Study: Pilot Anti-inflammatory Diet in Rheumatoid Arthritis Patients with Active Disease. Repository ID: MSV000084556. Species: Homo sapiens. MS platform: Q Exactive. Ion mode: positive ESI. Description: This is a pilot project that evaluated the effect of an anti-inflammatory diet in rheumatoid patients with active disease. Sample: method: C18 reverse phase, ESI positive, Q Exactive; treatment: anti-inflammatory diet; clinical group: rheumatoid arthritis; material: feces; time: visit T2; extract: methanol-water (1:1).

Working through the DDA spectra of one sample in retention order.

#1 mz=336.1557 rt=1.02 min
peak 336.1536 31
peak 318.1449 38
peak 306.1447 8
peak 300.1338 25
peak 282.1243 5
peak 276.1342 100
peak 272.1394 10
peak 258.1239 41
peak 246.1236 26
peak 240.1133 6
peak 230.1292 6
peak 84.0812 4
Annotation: Likely formula C16H21N3O5 ([M+H]+, ion C16H22N3O5+). Confidence 0.94.
Peaks: 84.0812 C5H10N+; 230.1292 C13H16N3O+; 240.1133 C14H14N3O+; 246.1236 C13H16N3O2+; 258.1239 C14H16N3O2+; 272.1394 C15H18N3O2+; 276.1342 C14H18N3O3+; 282.1243 C16H16N3O2+; 300.1338 C16H18N3O3+; 306.1447 C15H20N3O4+; 318.1449 C16H20N3O4+; 336.1536 C16H22N3O5+ (precursor)

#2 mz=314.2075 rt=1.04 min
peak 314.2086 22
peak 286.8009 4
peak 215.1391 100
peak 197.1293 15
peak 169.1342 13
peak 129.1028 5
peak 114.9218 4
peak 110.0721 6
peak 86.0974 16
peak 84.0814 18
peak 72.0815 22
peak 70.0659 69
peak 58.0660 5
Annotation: Likely formula C15H27N3O4 ([M+H]+, ion C15H28N3O4+). Confidence 0.98.
Peaks: 58.0660 C3H8N+; 70.0659 C4H8N+; 72.0815 C4H10N+; 84.0814 C5H10N+; 86.0974 C5H12N+; 110.0721 C5H8N3+; 129.1028 C6H13N2O+; 169.1342 C9H17N2O+; 197.1293 C10H17N2O2+; 215.1391 C10H19N2O3+; 314.2086 C15H28N3O4+ (precursor)
Possible structures for C15H27N3O4 [M+H]+ (probability): Val-Pro-Val, CC(C)C(N)C(=O)N1CCCC1C(=O)NC(C(=O)O)C(C)C, p=22%; Pro-Val-Val, CC(C)C(NC(=O)C(NC(=O)C1CCCN1)C(C)C)C(=O)O, p=8%; Val-Val-Pro, CC(C)C(N)C(=O)NC(C(=O)N1CCCC1C(=O)O)C(C)C, p=6%; none of these, p=64%

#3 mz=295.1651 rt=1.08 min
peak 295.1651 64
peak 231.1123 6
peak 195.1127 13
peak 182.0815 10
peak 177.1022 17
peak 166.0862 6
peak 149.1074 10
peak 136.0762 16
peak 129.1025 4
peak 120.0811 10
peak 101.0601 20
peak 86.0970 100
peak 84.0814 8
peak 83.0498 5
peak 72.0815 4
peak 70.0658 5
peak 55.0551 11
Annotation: Tentative: Ile-Tyr (C15H22N2O4, [M+H]+), CCC(C)C(N)C(=O)NC(Cc1ccc(O)cc1)C(=O)O, or a close isomer. (Organic acids and derivatives / Carboxylic acids and derivatives).
Peaks: 70.0658 C4H8N+; 84.0814 C5H10N+; 86.0970 C5H12N+; 120.0811 C8H10N+; 129.1025 C6H13N2O+; 136.0762 C8H10NO+; 182.0815 C9H12NO3+; 295.1651 C15H23N2O4+ (precursor)
